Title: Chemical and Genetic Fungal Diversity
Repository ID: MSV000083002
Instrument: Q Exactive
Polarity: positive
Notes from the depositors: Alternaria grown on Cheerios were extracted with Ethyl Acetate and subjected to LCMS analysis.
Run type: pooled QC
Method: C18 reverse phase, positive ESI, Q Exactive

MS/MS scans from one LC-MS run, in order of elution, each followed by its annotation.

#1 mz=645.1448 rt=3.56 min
mass: 191.0703, intensity: 5, ion: C11H11O3+ | mass: 213.0546, intensity: 5, ion: C13H9O3+ | mass: 219.0653, intensity: 38, ion: C12H11O4+ | mass: 243.0654, intensity: 15, ion: C14H11O4+ | mass: 245.0446, intensity: 8, ion: C13H9O5+ |
mass: 261.0759, intensity: 100, ion: C14H13O5+ | mass: 262.0792, intensity: 8 | mass: 263.0551, intensity: 32, ion: C13H11O6+ | mass: 269.0446, intensity: 17, ion: C15H9O5+ | mass: 287.0552, intensity: 6, ion: C15H11O6+ |
mass: 305.0656, intensity: 73, ion: C15H13O7+ | mass: 306.0689, intensity: 7 | mass: 323.0764, intensity: 15, ion: C15H15O8+
Ion formula C30H29O16+; adduct and structure open. Estimated probability 0.94.

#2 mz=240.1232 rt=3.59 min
mass: 140.0343, intensity: 8, ion: C6H6NO3+ | mass: 142.0499, intensity: 100, ion: C6H8NO3+ | mass: 163.0730, intensity: 6 | mass: 166.1226, intensity: 6, ion: C10H16NO+ | mass: 198.1126, intensity: 19, ion: C10H16NO3+ |
mass: 212.1283, intensity: 7, ion: C11H18NO3+ | mass: 221.0809, intensity: 9 | mass: 240.1231, intensity: 58, ion: C12H18NO4+ (precursor)
Likely formula C12H17NO4 ([M+H]+, ion C12H18NO4+). Estimated probability 0.94.
Possible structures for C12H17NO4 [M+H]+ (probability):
  0.11 Dihydroisoflavipucine, Cc1cc2c(c(=O)[nH]1)OC(C(O)CC(C)C)O2
  0.89 other

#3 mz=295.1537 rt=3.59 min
mass: 109.0649, intensity: 27, ion: C7H9O+ | mass: 121.0648, intensity: 44, ion: C8H9O+ | mass: 137.0598, intensity: 37, ion: C8H9O2+ | mass: 149.0598, intensity: 21, ion: C9H9O2+ | mass: 190.0862, intensity: 13 |
mass: 218.0812, intensity: 36 | mass: 219.0653, intensity: 21 | mass: 236.0918, intensity: 36 | mass: 241.1225, intensity: 15, ion: C16H17O2+ | mass: 259.1330, intensity: 24, ion: C16H19O3+ |
mass: 261.0761, intensity: 15 | mass: 277.1436, intensity: 15, ion: C16H21O4+ | mass: 278.1025, intensity: 14 | mass: 295.1533, intensity: 100, ion: C16H23O5+ (precursor)
Ion formula C16H23O5+; adduct and structure open. Another ion of the same compound would help confirm this. Estimated probability 0.91.

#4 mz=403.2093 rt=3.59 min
mass: 86.0964, intensity: 1 | mass: 183.1017, intensity: 3, ion: C10H15O3+ | mass: 245.1514, intensity: 4, ion: C14H22NaO2+ | mass: 263.1620, intensity: 28, ion: C14H24NaO3+ | mass: 264.1652, intensity: 3 |
mass: 385.2000, intensity: 3, ion: C21H30NaO5+ | mass: 403.2096, intensity: 100, ion: C21H32NaO6+ (precursor)
Likely formula C21H32O6 ([M+Na]+, ion C21H32NaO6+). Estimated probability 0.93.

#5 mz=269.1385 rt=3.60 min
mass: 111.0805, intensity: 8, ion: C7H11O+ | mass: 113.0597, intensity: 14, ion: C6H9O2+ | mass: 139.0754, intensity: 11, ion: C8H11O2+ | mass: 141.0547, intensity: 10, ion: C7H9O3+ | mass: 147.0804, intensity: 10, ion: C10H11O+ |
mass: 165.0910, intensity: 12, ion: C10H13O2+ | mass: 181.0859, intensity: 15, ion: C10H13O3+ | mass: 192.0782, intensity: 11, ion: C11H12O3+• | mass: 207.1016, intensity: 21, ion: C12H15O3+ | mass: 209.1173, intensity: 38, ion: C12H17O3+ |
mass: 224.1043, intensity: 19, ion: C12H16O4+• | mass: 225.1121, intensity: 35, ion: C12H17O4+ | mass: 251.1278, intensity: 22, ion: C14H19O4+ | mass: 269.1384, intensity: 100, ion: C14H21O5+ (precursor)
Ion formula C14H21O5+; adduct and structure open. Estimated probability 1.00.

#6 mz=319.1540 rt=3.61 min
mass: 79.0543, intensity: 15, ion: C6H7+ | mass: 95.0492, intensity: 27, ion: C6H7O+ | mass: 107.0855, intensity: 23, ion: C8H11+ | mass: 133.1012, intensity: 15, ion: C10H13+ | mass: 153.0182, intensity: 50, ion: C7H5O4+ |
mass: 155.0339, intensity: 31, ion: C7H7O4+ | mass: 161.0961, intensity: 8, ion: C11H13O+ | mass: 179.1066, intensity: 21, ion: C11H15O2+ | mass: 205.0858, intensity: 14, ion: C12H13O3+ | mass: 207.0652, intensity: 37, ion: C11H11O4+ |
mass: 207.1009, intensity: 11, ion: C12H15O3+ | mass: 223.0955, intensity: 13 | mass: 301.1434, intensity: 44, ion: C18H21O4+ | mass: 319.1538, intensity: 100, ion: C18H23O5+ (precursor)
Ion formula C18H23O5+; adduct and structure open. Estimated probability 1.00.

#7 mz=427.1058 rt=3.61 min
mass: 81.0700, intensity: 22, ion: C6H9+ | mass: 95.0856, intensity: 23, ion: C7H11+ | mass: 123.0442, intensity: 34, ion: C7H7O2+ | mass: 123.0805, intensity: 35, ion: C8H11O+ | mass: 131.0527, intensity: 21, ion: C6H11OS+ |
mass: 167.0340, intensity: 36, ion: C8H7O4+ | mass: 169.0496, intensity: 31, ion: C8H9O4+ | mass: 195.0290, intensity: 25, ion: C9H7O5+ | mass: 233.0446, intensity: 46, ion: C12H9O5+ | mass: 259.0636, intensity: 23, ion: C11H15O5S+ |
mass: 261.0399, intensity: 32, ion: C13H9O6+ | mass: 273.1124, intensity: 33, ion: C16H17O4+ | mass: 279.0500, intensity: 33, ion: C13H11O7+ | mass: 427.1058, intensity: 100, ion: C19H23O9S+ (precursor)
Ion formula C19H23O9S+; adduct and structure open. Estimated probability 0.99.

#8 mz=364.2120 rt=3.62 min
mass: 95.0510, intensity: 7 | mass: 107.0874, intensity: 5 | mass: 133.1032, intensity: 5 | mass: 153.0183, intensity: 11, ion: C7H5O4+ | mass: 155.0340, intensity: 10, ion: C7H7O4+ |
mass: 179.1067, intensity: 5, ion: C11H15O2+ | mass: 207.0654, intensity: 8, ion: C11H11O4+ | mass: 207.1008, intensity: 5, ion: C12H15O3+ | mass: 219.0653, intensity: 6, ion: C12H11O4+ | mass: 223.0954, intensity: 5 |
mass: 261.0760, intensity: 9 | mass: 301.1434, intensity: 20, ion: C18H21O4+ | mass: 319.1540, intensity: 100, ion: C18H23O5+ | mass: 320.1574, intensity: 13
Ion formula C20H30NO5+; adduct and structure open. Estimated probability 0.98.

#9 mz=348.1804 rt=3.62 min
mass: 112.0394, intensity: 11, ion: C5H6NO2+ | mass: 133.1013, intensity: 4, ion: C10H13+ | mass: 136.0394, intensity: 4, ion: C7H6NO2+ | mass: 140.0343, intensity: 11, ion: C6H6NO3+ | mass: 154.0499, intensity: 16, ion: C7H8NO3+ |
mass: 164.0342, intensity: 7, ion: C8H6NO3+ | mass: 182.0448, intensity: 100, ion: C8H8NO4+ | mass: 183.0485, intensity: 5 | mass: 302.1755, intensity: 4, ion: C18H24NO3+ | mass: 312.1598, intensity: 5, ion: C19H22NO3+ |
mass: 330.1700, intensity: 81, ion: C19H24NO4+ | mass: 331.1731, intensity: 11 | mass: 348.1807, intensity: 46, ion: C19H26NO5+ (precursor)
Likely formula C19H25NO5 ([M+H]+, ion C19H26NO5+). Estimated probability 0.99.

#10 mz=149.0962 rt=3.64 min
mass: 55.0182, intensity: 13, ion: C3H3O+ | mass: 79.0543, intensity: 28, ion: C6H7+ | mass: 81.0699, intensity: 17, ion: C6H9+ | mass: 91.0543, intensity: 20, ion: C7H7+ | mass: 93.0700, intensity: 63, ion: C7H9+ |
mass: 103.0543, intensity: 9, ion: C8H7+ | mass: 105.0336, intensity: 84, ion: C7H5O+ | mass: 105.0700, intensity: 16, ion: C8H9+ | mass: 107.0492, intensity: 14, ion: C7H7O+ | mass: 107.0856, intensity: 20, ion: C8H11+ |
mass: 121.0649, intensity: 20, ion: C8H9O+ | mass: 121.1013, intensity: 31, ion: C9H13+ | mass: 131.0857, intensity: 54, ion: C10H11+ | mass: 149.0962, intensity: 100, ion: C10H13O+ (precursor)
Ion formula C10H13O+; adduct and structure open. Estimated probability 1.00.

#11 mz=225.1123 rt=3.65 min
mass: 109.0649, intensity: 6, ion: C7H9O+ | mass: 113.0598, intensity: 38, ion: C6H9O2+ | mass: 137.0599, intensity: 5, ion: C8H9O2+ | mass: 139.0755, intensity: 9, ion: C8H11O2+ | mass: 147.0805, intensity: 4, ion: C10H11O+ |
mass: 152.0833, intensity: 5, ion: C9H12O2+• | mass: 163.0729, intensity: 4 | mass: 165.0911, intensity: 20, ion: C10H13O2+ | mass: 167.0703, intensity: 7, ion: C9H11O3+ | mass: 179.1068, intensity: 14, ion: C11H15O2+ |
mass: 183.1018, intensity: 19, ion: C10H15O3+ | mass: 184.0975, intensity: 5 | mass: 207.1018, intensity: 28, ion: C12H15O3+ | mass: 225.1123, intensity: 100, ion: C12H17O4+ (precursor)
Ion formula C12H17O4+; adduct and structure open. Estimated probability 1.00.

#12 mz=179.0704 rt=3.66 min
mass: 57.0338, intensity: 7 | mass: 91.0543, intensity: 4 | mass: 95.0492, intensity: 21, ion: C6H7O+ | mass: 105.0700, intensity: 29, ion: C8H9+ | mass: 119.0492, intensity: 8, ion: C8H7O+ |
mass: 119.0856, intensity: 5 | mass: 120.0445, intensity: 5 | mass: 122.0965, intensity: 6 | mass: 133.0649, intensity: 55, ion: C9H9O+ | mass: 137.0598, intensity: 7, ion: C8H9O2+ |
mass: 151.0754, intensity: 6, ion: C9H11O2+ | mass: 161.0598, intensity: 96, ion: C10H9O2+ | mass: 162.0637, intensity: 7 | mass: 179.0704, intensity: 100, ion: C10H11O3+ (precursor)
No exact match. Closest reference: 3,4-dihydroxyphenylglycol, OCC(O)c1ccc(O)c(O)c1 ([M+H-H2O]+ 153.0546), shifted by +26.0157 (+C2H2). That gives C10H11O3+. Treat the relationship as a lead only.

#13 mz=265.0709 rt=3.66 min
mass: 147.0805, intensity: 6, ion: C10H11O+ | mass: 163.0754, intensity: 10, ion: C10H11O2+ | mass: 168.0782, intensity: 11 | mass: 175.0754, intensity: 67, ion: C11H11O2+ | mass: 176.0790, intensity: 5 |
mass: 191.0704, intensity: 55, ion: C11H11O3+ | mass: 203.0704, intensity: 90, ion: C12H11O3+ | mass: 204.0738, intensity: 7 | mass: 219.0653, intensity: 100, ion: C12H11O4+ | mass: 220.0686, intensity: 9 |
mass: 221.0812, intensity: 14, ion: C12H13O4+ | mass: 247.0603, intensity: 64, ion: C13H11O5+ | mass: 248.0636, intensity: 5 | mass: 265.0711, intensity: 65, ion: C13H13O6+ (precursor)
Likely formula C13H12O6 ([M+H]+, ion C13H13O6+). Estimated probability 0.94.
Possible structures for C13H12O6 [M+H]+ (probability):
  0.26 COc1cc(O)c2c(c1)C1OC(=O)CC1(C)OC2=O
  0.74 other

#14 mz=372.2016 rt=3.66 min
mass: 99.0441, intensity: 27, ion: C5H7O2+ | mass: 161.0961, intensity: 63, ion: C11H13O+ | mass: 175.1118, intensity: 25, ion: C12H15O+ | mass: 177.1275, intensity: 42, ion: C12H17O+ | mass: 179.1067, intensity: 68, ion: C11H15O2+ |
mass: 193.1225, intensity: 27, ion: C12H17O2+ | mass: 203.1067, intensity: 25, ion: C13H15O2+ | mass: 221.1170, intensity: 39, ion: C13H17O3+ | mass: 241.1226, intensity: 28, ion: C16H17O2+ | mass: 255.1381, intensity: 28, ion: C17H19O2+ |
mass: 283.1331, intensity: 58, ion: C18H19O3+ | mass: 301.1435, intensity: 81, ion: C18H21O4+ | mass: 319.1540, intensity: 100, ion: C18H23O5+ | mass: 337.1646, intensity: 63, ion: C18H25O6+
Likely formula C18H26O7 ([M+NH4]+, ion C18H30NO7+). Estimated probability 0.99.

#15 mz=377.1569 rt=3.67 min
mass: 59.0607, intensity: 5 | mass: 60.0811, intensity: 8 | mass: 109.1013, intensity: 3, ion: C8H13+ | mass: 145.1012, intensity: 3, ion: C11H13+ | mass: 159.1169, intensity: 3, ion: C12H15+ |
mass: 165.0889, intensity: 5, ion: C8H14NaO2+ | mass: 203.0819, intensity: 3 | mass: 221.0939, intensity: 3 | mass: 341.1360, intensity: 10 | mass: 341.1754, intensity: 4 |
mass: 359.1466, intensity: 34, ion: C18H24NaO6+ | mass: 359.1847, intensity: 3 | mass: 360.1495, intensity: 4 | mass: 377.1566, intensity: 100, ion: C18H26NaO7+ (precursor)
Likely formula C18H26O7 ([M+Na]+, ion C18H26NaO7+). Estimated probability 0.92.

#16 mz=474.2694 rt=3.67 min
mass: 81.0700, intensity: 10, ion: C6H9+ | mass: 84.0809, intensity: 6, ion: C5H10N+ | mass: 115.0390, intensity: 10, ion: C5H7O3+ | mass: 123.1169, intensity: 31, ion: C9H15+ | mass: 146.1178, intensity: 5, ion: C7H16NO2+ |
mass: 159.0654, intensity: 8, ion: C7H11O4+ | mass: 220.1181, intensity: 12, ion: C9H18NO5+ | mass: 260.1494, intensity: 100, ion: C12H22NO5+ | mass: 261.1527, intensity: 7 | mass: 286.1654, intensity: 6, ion: C14H24NO5+ |
mass: 421.2373, intensity: 7 | mass: 439.2477, intensity: 22 | mass: 457.2586, intensity: 7 | mass: 474.2702, intensity: 61, ion: C23H40NO9+ (precursor)
Likely formula C23H39NO9 ([M+H]+, ion C23H40NO9+). Class: Carboxylic acids and derivatives. Estimated probability 0.91.
Possible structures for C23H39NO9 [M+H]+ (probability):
  0.22 COC(=O)CCC(=O)OCCOCCN1C(C)(C)CC(OC(=O)CCC(=O)OC)CC1(C)C (in silico)
  0.78 other

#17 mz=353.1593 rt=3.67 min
mass: 85.0285, intensity: 39, ion: C4H5O2+ | mass: 119.0856, intensity: 40, ion: C9H11+ | mass: 123.0805, intensity: 49, ion: C8H11O+ | mass: 133.1013, intensity: 37, ion: C10H13+ | mass: 161.0961, intensity: 80, ion: C11H13O+ |
mass: 175.1118, intensity: 49, ion: C12H15O+ | mass: 177.1275, intensity: 78, ion: C12H17O+ | mass: 179.1065, intensity: 60, ion: C11H15O2+ | mass: 203.1066, intensity: 76, ion: C13H15O2+ | mass: 221.1175, intensity: 38, ion: C13H17O3+ |
mass: 271.1331, intensity: 46, ion: C17H19O3+ | mass: 299.1280, intensity: 49, ion: C18H19O4+ | mass: 317.1385, intensity: 100, ion: C18H21O5+ | mass: 335.1496, intensity: 36, ion: C18H23O6+
Likely formula C18H24O7 ([M+H]+, ion C18H25O7+). Estimated probability 0.81.

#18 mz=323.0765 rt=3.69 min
mass: 181.0496, intensity: 9, ion: C9H9O4+ | mass: 191.0703, intensity: 16, ion: C11H11O3+ | mass: 213.0547, intensity: 15, ion: C13H9O3+ | mass: 217.0858, intensity: 7, ion: C13H13O3+ | mass: 219.0652, intensity: 83, ion: C12H11O4+ |
mass: 232.0686, intensity: 7 | mass: 243.0653, intensity: 29, ion: C14H11O4+ | mass: 245.0446, intensity: 15, ion: C13H9O5+ | mass: 261.0759, intensity: 100, ion: C14H13O5+ | mass: 262.0793, intensity: 9 |
mass: 263.0551, intensity: 39, ion: C13H11O6+ | mass: 269.0446, intensity: 21, ion: C15H9O5+ | mass: 287.0552, intensity: 8, ion: C15H11O6+ | mass: 305.0656, intensity: 23, ion: C15H13O7+
Likely formula C15H14O8 ([M+H]+, ion C15H15O8+). Estimated probability 0.99.
Possible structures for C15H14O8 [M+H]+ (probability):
  0.32 COc1cc(O)c(C(=O)O)c(C2=CC(=O)OC2(C)CC(=O)O)c1
  0.08 COc1cc(O)c2c(c1)C1(CC(=O)O)OC(=O)CC1(C)OC2=O
  0.06 COc1cc(O)c2c(c1)C(=CC(=O)O)C(C)(CC(=O)O)OC2=O
  0.54 other

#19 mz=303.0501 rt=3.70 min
mass: 113.0598, intensity: 8 | mass: 203.0704, intensity: 7, ion: C12H11O3+ | mass: 231.0653, intensity: 100, ion: C13H11O4+ | mass: 232.0686, intensity: 8 | mass: 257.0446, intensity: 31, ion: C14H9O5+ |
mass: 259.0602, intensity: 8, ion: C14H11O5+ | mass: 275.0552, intensity: 13, ion: C14H11O6+ | mass: 303.0500, intensity: 77, ion: C15H11O7+ (precursor)
Ion formula C15H11O7+; adduct and structure open. Estimated probability 1.00.

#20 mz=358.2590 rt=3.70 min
mass: 84.0808, intensity: 4, ion: C5H10N+ | mass: 85.0648, intensity: 5, ion: C5H9O+ | mass: 101.0234, intensity: 10, ion: C4H5O3+ | mass: 102.0914, intensity: 4, ion: C5H12NO+ | mass: 123.1169, intensity: 4, ion: C9H15+ |
mass: 144.0656, intensity: 3, ion: C6H10NO3+ | mass: 145.0497, intensity: 5, ion: C6H9O4+ | mass: 184.1695, intensity: 3, ion: C11H22NO+ | mass: 201.1122, intensity: 10, ion: C10H17O4+ | mass: 218.1388, intensity: 17, ion: C10H20NO4+ |
mass: 258.1701, intensity: 74, ion: C13H24NO4+ | mass: 259.1734, intensity: 6 | mass: 358.2586, intensity: 100, ion: C19H36NO5+ (precursor)
Likely formula C19H35NO5 ([M+H]+, ion C19H36NO5+). Estimated probability 0.99.
Possible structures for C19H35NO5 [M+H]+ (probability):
  0.20 CCCCOC(=O)CCC(=O)OCCN1C(C)(C)CC(O)CC1(C)C (in silico)
  0.03 CC(C)COC(=O)CCC(=O)OCCN1C(C)(C)CC(O)CC1(C)C (in silico)
  0.77 other

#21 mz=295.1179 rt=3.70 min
mass: 69.0336, intensity: 9, ion: C4H5O+ | mass: 193.0497, intensity: 17, ion: C10H9O4+ | mass: 203.1068, intensity: 35, ion: C13H15O2+ | mass: 205.0861, intensity: 12, ion: C12H13O3+ | mass: 213.0911, intensity: 12, ion: C14H13O2+ |
mass: 217.0860, intensity: 31, ion: C13H13O3+ | mass: 229.0861, intensity: 7, ion: C14H13O3+ | mass: 231.1017, intensity: 28, ion: C14H15O3+ | mass: 241.0860, intensity: 100, ion: C15H13O3+ | mass: 242.0894, intensity: 9 |
mass: 259.0966, intensity: 99, ion: C15H15O4+ | mass: 260.1000, intensity: 8 | mass: 277.1072, intensity: 56, ion: C15H17O5+ | mass: 295.1178, intensity: 33, ion: C15H19O6+ (precursor)
Ion formula C15H19O6+; adduct and structure open. Estimated probability 1.00.

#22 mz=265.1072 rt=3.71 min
mass: 97.0285, intensity: 4, ion: C5H5O2+ | mass: 139.0391, intensity: 11, ion: C7H7O3+ | mass: 139.0754, intensity: 8, ion: C8H11O2+ | mass: 167.0704, intensity: 8, ion: C9H11O3+ | mass: 168.0782, intensity: 100, ion: C9H12O3+• |
mass: 169.0816, intensity: 5 | mass: 175.0755, intensity: 10, ion: C11H11O2+ | mass: 191.0705, intensity: 9, ion: C11H11O3+ | mass: 203.0704, intensity: 13, ion: C12H11O3+ | mass: 203.1067, intensity: 7, ion: C13H15O2+ |
mass: 219.0653, intensity: 16, ion: C12H11O4+ | mass: 247.0599, intensity: 10 | mass: 265.1068, intensity: 88, ion: C14H17O5+ (precursor)
Ion formula C14H17O5+; adduct and structure open. Estimated probability 0.98.

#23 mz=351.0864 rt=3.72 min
mass: 139.0391, intensity: 8, ion: C7H7O3+ | mass: 203.1068, intensity: 25 | mass: 287.0703, intensity: 8, ion: C19H11O3+ | mass: 304.0731, intensity: 13, ion: C19H12O4+• | mass: 305.0802, intensity: 10, ion: C19H13O4+ |
mass: 315.0653, intensity: 14, ion: C20H11O4+ | mass: 316.0707, intensity: 4 | mass: 333.0757, intensity: 100, ion: C20H13O5+ | mass: 334.0791, intensity: 14 | mass: 351.0863, intensity: 57, ion: C20H15O6+ (precursor)
Likely formula C20H14O6 ([M+H]+, ion C20H15O6+). Estimated probability 0.85.
Possible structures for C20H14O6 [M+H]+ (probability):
  0.14 O=C1C=Cc2c3c4c(c(O)ccc4c4ccc(O)c1c24)C(O)C(O)C3O
  0.08 Stemphyltoxin II, O=C1CCC2(O)c3c(ccc(O)c31)-c1ccc(O)c3c1C2C1OC1C3=O
  0.05 Alteichin, O=C1CC(O)C2c3c(ccc(O)c31)-c1ccc(O)c3c1C2(O)C=CC3=O
  0.73 other

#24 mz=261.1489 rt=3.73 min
mass: 81.0700, intensity: 3, ion: C6H9+ | mass: 95.0492, intensity: 4, ion: C6H7O+ | mass: 123.0441, intensity: 4, ion: C7H7O2+ | mass: 149.0598, intensity: 7, ion: C9H9O2+ | mass: 151.0754, intensity: 4, ion: C9H11O2+ |
mass: 165.0911, intensity: 18, ion: C10H13O2+ | mass: 179.0702, intensity: 4, ion: C10H11O3+ | mass: 187.0754, intensity: 3, ion: C12H11O2+ | mass: 215.0703, intensity: 6 | mass: 217.0861, intensity: 26, ion: C13H13O3+ |
mass: 219.0653, intensity: 4 | mass: 233.0809, intensity: 10 | mass: 243.0653, intensity: 10 | mass: 261.1487, intensity: 100, ion: C16H21O3+ (precursor)
Ion formula C16H21O3+; adduct and structure open. Estimated probability 0.99.

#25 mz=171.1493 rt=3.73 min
mass: 55.0546, intensity: 5, ion: C4H7+ | mass: 67.0544, intensity: 14, ion: C5H7+ | mass: 72.0445, intensity: 31, ion: C3H6NO+ | mass: 83.0856, intensity: 13, ion: C6H11+ | mass: 89.0710, intensity: 58, ion: C3H9N2O+ |
mass: 107.0856, intensity: 5, ion: C8H11+ | mass: 109.1013, intensity: 31, ion: C8H13+ | mass: 125.0598, intensity: 5 | mass: 134.1047, intensity: 6 | mass: 143.0607, intensity: 4 |
mass: 148.0187, intensity: 5 | mass: 148.9772, intensity: 6 | mass: 153.0912, intensity: 5 | mass: 171.1493, intensity: 100, ion: C9H19N2O+ (precursor)
Likely formula C9H18N2O ([M+H]+, ion C9H19N2O+). Estimated probability 0.95.

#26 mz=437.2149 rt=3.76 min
mass: 263.1622, intensity: 4, ion: C14H24NaO3+ | mass: 319.1886, intensity: 2, ion: C17H28NaO4+ | mass: 401.1934, intensity: 4 | mass: 419.2040, intensity: 57, ion: C21H32NaO7+ | mass: 420.2074, intensity: 9 |
mass: 437.2140, intensity: 100, ion: C21H34NaO8+ (precursor)
Likely formula C21H34O8 ([M+Na]+, ion C21H34NaO8+). Estimated probability 0.97.

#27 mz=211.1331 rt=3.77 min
mass: 57.0338, intensity: 15, ion: C3H5O+ | mass: 70.0653, intensity: 7 | mass: 81.0700, intensity: 7, ion: C6H9+ | mass: 93.0700, intensity: 14, ion: C7H9+ | mass: 105.0700, intensity: 7, ion: C8H9+ |
mass: 107.0856, intensity: 26, ion: C8H11+ | mass: 109.0649, intensity: 11, ion: C7H9O+ | mass: 111.0805, intensity: 20, ion: C7H11O+ | mass: 125.0962, intensity: 17, ion: C8H13O+ | mass: 137.0598, intensity: 33, ion: C8H9O2+ |
mass: 149.0961, intensity: 8, ion: C10H13O+ | mass: 167.1068, intensity: 100, ion: C10H15O2+ | mass: 168.1103, intensity: 8 | mass: 193.1223, intensity: 10, ion: C12H17O2+
Ion formula C12H19O3+; adduct and structure open. Estimated probability 1.00.

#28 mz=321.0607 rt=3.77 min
mass: 175.0754, intensity: 5, ion: C11H11O2+ | mass: 203.0703, intensity: 9, ion: C12H11O3+ | mass: 204.0781, intensity: 9 | mass: 205.0858, intensity: 6, ion: C12H13O3+ | mass: 229.0496, intensity: 7, ion: C13H9O4+ |
mass: 231.0652, intensity: 100, ion: C13H11O4+ | mass: 232.0685, intensity: 8 | mass: 233.0809, intensity: 7, ion: C13H13O4+ | mass: 275.0552, intensity: 6, ion: C14H11O6+ | mass: 277.0706, intensity: 47, ion: C14H13O6+ |
mass: 285.1485, intensity: 5 | mass: 303.0499, intensity: 35, ion: C15H11O7+ | mass: 303.1588, intensity: 8 | mass: 321.0604, intensity: 47, ion: C15H13O8+ (precursor)
Ion formula C15H13O8+; adduct and structure open. Estimated probability 1.00.

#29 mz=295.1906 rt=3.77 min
mass: 81.0700, intensity: 4, ion: C6H9+ | mass: 85.0648, intensity: 31, ion: C5H9O+ | mass: 105.0700, intensity: 16, ion: C8H9+ | mass: 111.0441, intensity: 16, ion: C6H7O2+ | mass: 129.0547, intensity: 100, ion: C6H9O3+ |
mass: 147.1169, intensity: 67, ion: C11H15+ | mass: 148.1202, intensity: 4 | mass: 165.1275, intensity: 20, ion: C11H17O+ | mass: 193.1225, intensity: 6, ion: C12H17O2+ | mass: 241.0860, intensity: 5 |
mass: 259.0967, intensity: 5 | mass: 295.1899, intensity: 6, ion: C17H27O4+ (precursor)
Ion formula C17H27O4+; adduct and structure open. Estimated probability 0.98.

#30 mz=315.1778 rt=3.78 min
mass: 149.0598, intensity: 7 | mass: 163.0727, intensity: 100, ion: C6H7N6+ | mass: 177.0884, intensity: 16 | mass: 207.0990, intensity: 7 | mass: 209.1147, intensity: 9, ion: C8H13N6O+ |
mass: 239.1251, intensity: 20, ion: C9H15N6O2+
Ion formula C12H23N6O4+; adduct and structure open. Another ion of the same compound would help confirm this. Estimated probability 0.93.
